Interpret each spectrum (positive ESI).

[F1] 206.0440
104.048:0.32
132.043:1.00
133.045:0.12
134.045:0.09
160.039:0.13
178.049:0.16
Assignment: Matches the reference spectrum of xanthurenic acid. Formula C10H7NO4, ion [M+H]+, structure O=C(O)c1cc(O)c2cccc(O)c2n1. A positional isomer or stereoisomer could give the same spectrum. Class: Organoheterocyclic compounds / Quinolines and derivatives. Retention time: 2.6 min.
Fragment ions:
- 178.049 C9H8NO3+
- 160.039 C9H6NO2+
- 132.043 C8H6NO+
- 104.048 C7H6N+

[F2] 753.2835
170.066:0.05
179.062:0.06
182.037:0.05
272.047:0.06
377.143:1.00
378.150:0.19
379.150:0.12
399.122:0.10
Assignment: The ion is C34H41N8O12+. Likely class: Pteridines and derivatives. (p = 0.99). Retention time: 3.2 min.
Fragment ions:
- 170.066 C5H8N5O2+

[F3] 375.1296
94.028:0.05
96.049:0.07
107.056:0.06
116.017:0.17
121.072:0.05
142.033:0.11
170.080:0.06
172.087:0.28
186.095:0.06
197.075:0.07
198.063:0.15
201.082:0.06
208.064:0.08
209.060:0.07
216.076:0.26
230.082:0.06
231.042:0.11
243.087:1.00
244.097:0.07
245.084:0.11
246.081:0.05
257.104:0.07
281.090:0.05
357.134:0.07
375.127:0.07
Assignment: Likely formula C17H18N4O6 ([M+H]+, ion C17H19N4O6+). Likely class: Pteridines and derivatives. (p = 0.93). Retention time: 3.2 min.
Fragment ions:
- 375.127 precursor
- 281.090 C16H13N2O3+
- 243.087 C12H11N4O2+
- 216.076 C11H10N3O2+
- 209.060 C14H9O2+
- 198.063 C8H10N2O4+•
- 197.075 C5H13N2O6+
- 172.087 C12H12O+•
- 170.080 C8H12NO3+
- 142.033 C2H8NO6+
- 94.028 C5H4NO+
Structure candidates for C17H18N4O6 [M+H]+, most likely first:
- Vitamin B2 aldehyde, Cc1cc2nc3c(=O)[nH]c(=O)nc-3n(CC(O)C(O)C(O)C=O)c2cc1C, p=0.30
- Cc1cc2nc3c(=O)[nH]c(=O)nc-3n(CC3OC(O)C(O)C3O)c2cc1C, p=0.03
- Cc1cc2nc3c(=O)[nH]c(=O)nc-3n(CC(=O)C(O)C(O)CO)c2cc1C (in silico), p=0.03
- none of these, p=0.64

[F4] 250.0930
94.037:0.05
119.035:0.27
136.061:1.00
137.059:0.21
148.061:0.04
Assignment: C10H12N5O3+ fits the precursor and fragments; [M+H]+ of C10H11N5O3. Structure not assigned. Retention time: 3.4 min.
Fragment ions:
- 148.061 C6H6N5+
- 136.061 C5H6N5+
- 119.035 C5H3N4+

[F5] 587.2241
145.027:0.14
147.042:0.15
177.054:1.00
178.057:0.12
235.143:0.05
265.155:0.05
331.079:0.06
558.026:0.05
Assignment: Likely formula C29H34N2O11 ([M+H]+, ion C29H35N2O11+). (p = 0.92). Retention time: 3.5 min.
Fragment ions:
- 331.079 C17H15O7+
- 235.143 C13H19N2O2+
- 177.054 C10H9O3+
- 145.027 C9H5O2+

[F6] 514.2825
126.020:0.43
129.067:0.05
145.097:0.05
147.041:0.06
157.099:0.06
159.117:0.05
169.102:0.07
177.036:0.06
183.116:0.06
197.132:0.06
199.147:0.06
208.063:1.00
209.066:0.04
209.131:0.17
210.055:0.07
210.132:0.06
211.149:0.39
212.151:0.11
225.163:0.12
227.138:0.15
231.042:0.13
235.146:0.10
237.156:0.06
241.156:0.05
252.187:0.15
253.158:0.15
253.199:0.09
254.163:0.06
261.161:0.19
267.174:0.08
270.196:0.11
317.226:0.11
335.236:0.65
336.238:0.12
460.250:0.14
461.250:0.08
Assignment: The ion is C26H44NO7S+. Likely class: Steroids and steroid derivatives. (p = 1.00). Retention time: 3.6 min.
Fragment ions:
- 460.250 C26H38NO4S+
- 335.236 C24H31O+
- 317.226 C24H29+
- 270.196 C19H26O+•
- 267.174 C19H23O+
- 253.158 C18H21O+
- 252.187 C19H24+•
- 235.146 C18H19+
- 225.163 C17H21+
- 209.131 C16H17+
- 208.063 C7H14NO4S+
- 199.147 C15H19+
- 197.132 C15H17+
- 183.116 C14H15+
- 177.036 C10H9OS+
- 159.117 C12H15+
- 126.020 C2H8NO3S+

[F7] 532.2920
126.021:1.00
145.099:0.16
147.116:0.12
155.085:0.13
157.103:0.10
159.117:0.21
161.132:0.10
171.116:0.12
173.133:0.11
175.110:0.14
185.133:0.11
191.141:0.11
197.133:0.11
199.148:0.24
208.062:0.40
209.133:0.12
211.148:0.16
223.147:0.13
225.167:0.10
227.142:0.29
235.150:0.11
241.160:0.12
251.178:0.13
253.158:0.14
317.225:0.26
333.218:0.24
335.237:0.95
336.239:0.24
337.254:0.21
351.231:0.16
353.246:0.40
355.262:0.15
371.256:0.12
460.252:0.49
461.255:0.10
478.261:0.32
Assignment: Likely formula C26H45NO8S ([M+H]+, ion C26H46NO8S+). Likely class: Steroids and steroid derivatives. (p = 0.93). Retention time: 3.6 min.
Fragment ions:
- 478.261 C26H40NO5S+
- 371.256 C24H35O3+
- 355.262 C24H35O2+
- 353.246 C24H33O2+
- 351.231 C24H31O2+
- 337.254 C21H37OS+
- 335.237 C24H31O+
- 333.218 C24H29O+
- 317.225 C24H29+
- 253.158 C18H21O+
- 251.178 C19H23+
- 235.150 C15H23S+
- 227.142 C16H19O+
- 225.167 C14H25S+
- 223.147 C17H19+
- 208.062 C7H14NO4S+
- 175.110 C12H15O+
- 171.116 C13H15+
- 161.132 C12H17+
- 159.117 C12H15+
- 155.085 C12H11+
- 147.116 C11H15+
- 126.021 C2H8NO3S+
Structure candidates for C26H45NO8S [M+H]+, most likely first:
- CC(CCC(=O)NCCS(=O)(=O)O)C1CCC2(O)C3C(O)CC4CC(O)CC(O)C4(C)C3CCC12C, p=0.04
- CC(CCC(=O)NCCS(=O)(=O)O)C1CCC2C3C(O)C(O)C4CC(O)CCC4(C)C3CC(O)C12C (in silico), p=0.03
- CC(CCC(=O)NCCS(=O)(=O)O)C1C(O)CC2C3C(O)C(O)C4CC(O)CCC4(C)C3CCC21C (in silico), p=0.03
- none of these, p=0.90

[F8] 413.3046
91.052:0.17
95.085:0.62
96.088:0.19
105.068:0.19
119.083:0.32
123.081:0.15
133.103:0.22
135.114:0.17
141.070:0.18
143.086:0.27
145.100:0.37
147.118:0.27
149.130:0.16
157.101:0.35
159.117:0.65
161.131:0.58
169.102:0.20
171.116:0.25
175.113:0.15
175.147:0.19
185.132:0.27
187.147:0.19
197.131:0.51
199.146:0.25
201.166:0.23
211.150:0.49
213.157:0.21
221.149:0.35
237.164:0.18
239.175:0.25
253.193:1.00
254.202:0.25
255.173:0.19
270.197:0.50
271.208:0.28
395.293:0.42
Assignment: The ion is C27H41O3+. Likely class: Steroids and steroid derivatives. (p = 1.00). Retention time: 4.6 min.
Fragment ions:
- 395.293 C27H39O2+
- 270.197 C19H26O+•
- 255.173 C18H23O+
- 254.202 C19H26+•
- 253.193 C19H25+
- 197.131 C15H17+
- 187.147 C14H19+
- 185.132 C14H17+
- 175.147 C13H19+
- 171.116 C13H15+
- 161.131 C12H17+
- 157.101 C12H13+
- 145.100 C11H13+
- 141.070 C11H9+
- 95.085 C7H11+

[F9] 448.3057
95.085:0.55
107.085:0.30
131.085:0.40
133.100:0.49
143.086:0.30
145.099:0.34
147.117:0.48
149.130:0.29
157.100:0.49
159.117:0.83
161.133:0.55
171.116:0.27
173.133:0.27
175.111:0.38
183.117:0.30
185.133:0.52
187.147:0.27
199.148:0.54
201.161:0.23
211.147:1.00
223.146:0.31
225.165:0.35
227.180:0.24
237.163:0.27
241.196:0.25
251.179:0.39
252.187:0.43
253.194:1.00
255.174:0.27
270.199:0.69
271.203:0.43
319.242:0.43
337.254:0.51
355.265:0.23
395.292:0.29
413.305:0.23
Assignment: The ion is C26H42NO5+. Likely class: Steroids and steroid derivatives. (p = 0.99). Retention time: 4.7 min.
Fragment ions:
- 319.242 C24H31+
- 255.174 C18H23O+
- 253.194 C19H25+
- 237.163 C18H21+
- 211.147 C16H19+
- 199.148 C15H19+
- 187.147 C14H19+
- 175.111 C12H15O+
- 173.133 C13H17+
- 171.116 C13H15+
- 159.117 C12H15+
- 157.100 C12H13+
- 147.117 C11H15+
- 133.100 C10H13+
- 131.085 C10H11+
- 107.085 C8H11+
- 95.085 C7H11+

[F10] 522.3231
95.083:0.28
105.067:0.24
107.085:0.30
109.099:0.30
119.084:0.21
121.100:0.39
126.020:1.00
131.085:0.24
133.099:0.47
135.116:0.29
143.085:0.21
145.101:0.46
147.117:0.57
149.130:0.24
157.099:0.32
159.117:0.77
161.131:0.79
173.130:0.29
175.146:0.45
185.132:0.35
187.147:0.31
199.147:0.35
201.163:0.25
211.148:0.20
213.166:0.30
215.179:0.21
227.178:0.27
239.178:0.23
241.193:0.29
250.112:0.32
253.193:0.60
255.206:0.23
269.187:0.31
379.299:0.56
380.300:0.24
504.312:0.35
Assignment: The ion is C29H48NO5S+. Likely class: Steroids and steroid derivatives. (p = 0.97). Retention time: 4.8 min.
Fragment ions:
- 504.312 C29H46NO4S+
- 379.299 C27H39O+
- 253.193 C19H25+
- 239.178 C18H23+
- 227.178 C17H23+
- 215.179 C16H23+
- 213.166 C13H25S+
- 211.148 C16H19+
- 201.163 C15H21+
- 199.147 C15H19+
- 187.147 C14H19+
- 185.132 C14H17+
- 175.146 C13H19+
- 161.131 C12H17+
- 159.117 C12H15+
- 157.099 C12H13+
- 147.117 C11H15+
- 145.101 C11H13+
- 143.085 C11H11+
- 135.116 C10H15+
- 131.085 C10H11+
- 126.020 C2H8NO3S+
- 121.100 C9H13+
- 119.084 C9H11+
- 107.085 C8H11+

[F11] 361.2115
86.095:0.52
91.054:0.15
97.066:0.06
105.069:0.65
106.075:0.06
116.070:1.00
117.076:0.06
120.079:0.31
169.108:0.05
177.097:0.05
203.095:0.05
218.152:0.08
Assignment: Likely formula C20H28N2O4 ([M+H]+, ion C20H29N2O4+). Likely class: Carboxylic acids and derivatives. (p = 0.98). Retention time: 4.9 min.
Fragment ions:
- 218.152 C14H20NO+
- 120.079 C8H10N+
- 116.070 C5H10NO2+
- 105.069 C8H9+
- 91.054 C7H7+
- 86.095 C5H12N+

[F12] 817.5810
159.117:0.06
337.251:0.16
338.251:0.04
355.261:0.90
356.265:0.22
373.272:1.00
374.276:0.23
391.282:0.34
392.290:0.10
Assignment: The ion is C48H81O10+. Likely class: Steroids and steroid derivatives. (p = 1.00). Retention time: 5.2 min.
Fragment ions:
- 391.282 C24H39O4+
- 373.272 C24H37O3+
- 355.261 C24H35O2+
- 337.251 C24H33O+
- 159.117 C12H15+

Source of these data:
Sample origin: Mus musculus
Acquired on: maXis
Preparation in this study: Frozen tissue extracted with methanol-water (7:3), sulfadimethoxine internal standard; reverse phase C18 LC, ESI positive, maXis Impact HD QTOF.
Study design: Antibiotic-treated mice were gavaged with individual bile acids (glycocholic, taurocholic, tyrosocholic, or a phenylalanocholic/leucocholic/tyrosocholic mix) or vehicle. Tissues and blood from many body sites were profiled by LC-MS to map bile acid distribution.
Method: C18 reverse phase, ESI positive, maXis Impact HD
Health: healthy
Material: gall bladder
Treatment: vehicle gavage
Background: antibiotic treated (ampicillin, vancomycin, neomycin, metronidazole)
Extract: methanol-water (7:3)
Dataset: Antibiotic Mice All Tissue
Tags: Antibiotics, Bile Acids, Mice tissue
Accession: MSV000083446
